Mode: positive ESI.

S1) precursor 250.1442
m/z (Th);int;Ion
86.0969;100;C5H12N+
91.0547;64;C7H7+
132.1029;15;C6H14NO2+
Assignment: Ion formula C14H20NO3+; adduct and structure open. Observed at 6.9 min.

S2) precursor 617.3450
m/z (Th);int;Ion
84.0808;5;C5H10N+
86.0964;19;C5H12N+
130.0651;30;C9H8N+
132.0807;5;C9H10N+
156.0808;9;C11H10N+
159.0917;51;C10H11N2+
169.0762;9;C11H9N2+
170.0602;18;C11H8NO+
187.0867;7;C11H11N2O+
199.0868;5;C12H11N2O+
214.0977;100;C12H12N3O+
228.1131;6;C13H14N3O+
245.1861;8;C12H25N2O3+
246.1599;5;C14H20N3O+
272.1758;11;C16H22N3O+
283.1232;10;C20H15N2+
300.1706;6;C17H22N3O2+
328.1445;15;C21H18N3O+
345.1707;58;
356.1392;24;C22H18N3O2+
373.1660;69;C22H21N4O2+
486.2492;11;C28H32N5O3+
Assignment: Likely formula C34H44N6O5 ([M+H]+, ion C34H45N6O5+). Observed at 6.9 min.

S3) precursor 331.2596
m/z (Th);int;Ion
70.0651;51;C4H8N+
115.0867;100;C5H11N2O+
116.0708;12;C5H10NO2+
Assignment: C17H34N2O4, [M+H]+: 3-hydroxylauroyl ornithine or an isomer (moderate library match). CCCCCCCCCC(O)CC(=O)NC(CCCN)C(=O)O The spectrum does not place double bonds or branches. Observed at 6.9 min.

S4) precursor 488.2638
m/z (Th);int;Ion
70.0650;57;C4H8N+
72.0807;30;C4H10N+
81.0335;15;C5H5O+
84.0806;17;C5H10N+
86.0964;18;C5H12N+
95.0492;17;C6H7O+
97.0648;15;C6H9O+
98.0599;100;C5H8NO+
99.0440;52;C5H7O2+
110.0964;59;C7H12N+
126.0913;21;C7H12NO+
128.1070;74;C7H14NO+
136.0757;16;C8H10NO+
151.1122;16;C10H15O+
154.0863;94;C8H12NO2+
162.0914;16;C10H12NO+
180.1384;18;C11H18NO+
208.1333;21;C12H18NO2+
268.1561;18;
330.2102;19;
348.2183;24;C20H30NO4+
428.2458;47;
Assignment: Ion formula C27H38NO7+; adduct and structure open. Observed at 6.9 min.
Ranked candidates: CC(=O)OC(C)C=CC(=O)NC1CC(C)C(CC=C(C)C=CC2OC(C)(O)C(O)C3(CO3)C2O)OC1C as [M+H-2H2O]+ 0.06 | CC(=O)OC(C)C=CC(=O)NC1CC(C)C(CC=C(C)C=CC2OC(C)(O)CC3(CO3)C2=O)OC1C as [M+H-H2O]+ (in silico) 0.05 | something else 0.89

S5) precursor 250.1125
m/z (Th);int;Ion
69.0698;36;C5H9+
134.0461;18;C5H4N5+
165.0231;8;C6H5N4S+
182.0495;100;C6H8N5S+
194.0496;10;C7H8N5S+
250.1123;8;precursor
Assignment: Likely formula C11H15N5S ([M+H]+, ion C11H16N5S+). Likely class: Imidazopyrimidines. Observed at 6.9 min.
Ranked candidates for C11H15N5S [M+H]+: N-(3-methylbut-2-enyl)-2-methylsulfanyl-7H-purin-6-amine, CSc1nc(NCC=C(C)C)c2[nH]cnc2n1 0.34 | something else 0.66

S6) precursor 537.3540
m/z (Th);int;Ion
83.0602;5;C4H7N2+
84.0443;16;C4H6NO+
86.0963;10;
101.0708;6;C4H9N2O+
129.0658;47;C5H9N2O2+
130.0498;50;C5H8NO3+
147.0764;79;C5H11N2O3+
199.1483;5;C15H19+
209.1328;9;C16H17+
213.1638;9;C16H21+
225.1642;6;C17H21+
227.1433;11;C16H19O+
227.1790;6;C17H23+
229.1582;5;C16H21O+
260.0746;10;
295.2067;7;C21H27O+
316.1373;7;
319.2421;34;
337.2525;100;
355.2632;7;C24H35O2+
483.3207;38;C29H43N2O4+
501.3306;10;C29H45N2O5+
Assignment: Neutral formula C29H48N2O7 ([M+H]+); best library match Gln-CA, SMILES CC(CCC(=O)NC(CCC(N)=O)C(=O)O)C1CCC2C3C(O)CC4CC(O)CCC4(C)C3CC(O)C12C. Observed at 6.9 min.

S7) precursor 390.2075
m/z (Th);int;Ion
79.0541;6;C6H7+
103.0541;26;C8H7+
105.0698;3;C8H9+
107.0491;19;C7H7O+
131.0492;12;C9H7O+
242.1541;63;C16H20NO+
390.2067;100;precursor
Assignment: Ion formula probably C25H28NO3+. Observed at 6.9 min.

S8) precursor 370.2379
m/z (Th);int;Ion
72.0806;4;C4H10N+
81.0697;8;C6H9+
93.0698;5;C7H9+
95.0855;6;C7H11+
107.0853;6;C8H11+
119.0491;10;C8H7O+
121.0648;4;C8H9O+
123.0440;18;C7H7O2+
147.0442;13;C9H7O2+
154.1590;5;C10H20N+
165.0550;7;C9H9O3+
206.1908;100;C14H24N+
352.2370;5;
370.2415;45;precursor
Assignment: Ion formula C23H32NO3+; adduct and structure open. Observed at 7.0 min.

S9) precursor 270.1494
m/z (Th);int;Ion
57.0698;12;C4H9+
67.0541;22;C5H7+
69.0697;14;C5H9+
72.0806;30;C4H10N+
81.0697;21;C6H9+
93.0697;13;C7H9+
130.0649;75;C9H8N+
143.0727;12;C10H9N+•
144.0806;15;C10H10N+
156.0806;21;C11H10N+
167.0730;20;C12H9N+•
168.0807;100;C12H10N+
169.0883;15;C12H11N+•
170.0964;12;C12H12N+
182.0963;48;C13H12N+
200.1434;57;C14H18N+
208.2060;28;
210.1281;12;C15H16N+
224.1431;16;C16H18N+
226.1588;14;C16H20N+
228.1384;74;C15H18NO+
270.1490;81;precursor
Assignment: Ion formula C17H20NO2+; adduct and structure open. Observed at 7.0 min.

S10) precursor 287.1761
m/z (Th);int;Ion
57.0335;7;C3H5O+
67.0543;15;C5H7+
81.0699;17;C6H9+
93.0699;11;C7H9+
95.0855;7;C7H11+
130.0652;18;C9H8N+
144.0808;16;C10H10N+
149.1325;6;C11H17+
156.0807;7;C11H10N+
158.0838;6;
159.0918;14;C10H11N2+
168.0809;25;C12H10N+
170.0965;8;C12H12N+
182.0966;8;C13H12N+
200.1435;23;C14H18N+
214.1594;16;C15H20N+
215.1546;6;C14H19N2+
224.1437;8;C16H18N+
226.1592;11;C16H20N+
228.1385;36;C15H18NO+
243.1857;7;C16H23N2+
270.1491;100;C17H20NO2+
Assignment: Ion formula probably C17H23N2O2+. Another ion of the same compound would help confirm this. Observed at 7.0 min.

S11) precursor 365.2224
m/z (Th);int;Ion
144.0807;5;C10H10N+
146.0600;25;C9H8NO+
178.1592;100;C12H20N+
188.0708;24;C11H10NO2+
365.2232;5;precursor
Assignment: Ion formula C23H29N2O2+; adduct and structure open. Observed at 7.0 min.

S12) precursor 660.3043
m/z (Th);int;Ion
269.0570;6;
287.0677;24;
301.1530;4;
388.1309;17;C17H23N3NaO4S+
404.1257;4;C17H23N3NaO5S+
414.2371;4;
416.1256;13;C18H23N3NaO5S+
434.1361;83;C18H25N3NaO6S+
501.2136;22;C23H34N4NaO5S+
529.2090;11;C24H34N4NaO6S+
547.2189;75;C24H36N4NaO7S+
660.3022;100;precursor
Assignment: Likely formula C30H47N5O8S ([M+Na]+, ion C30H47N5NaO8S+). Observed at 7.0 min.

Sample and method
Sample origin: Burkholderia
Acquired on: Orbitrap ID-X
Preparation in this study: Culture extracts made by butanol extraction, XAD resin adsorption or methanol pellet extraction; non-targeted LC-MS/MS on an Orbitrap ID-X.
This injection: method: Orbitrap ID-X LC-MS/MS; extract: butanol; medium: 2S4G
Title: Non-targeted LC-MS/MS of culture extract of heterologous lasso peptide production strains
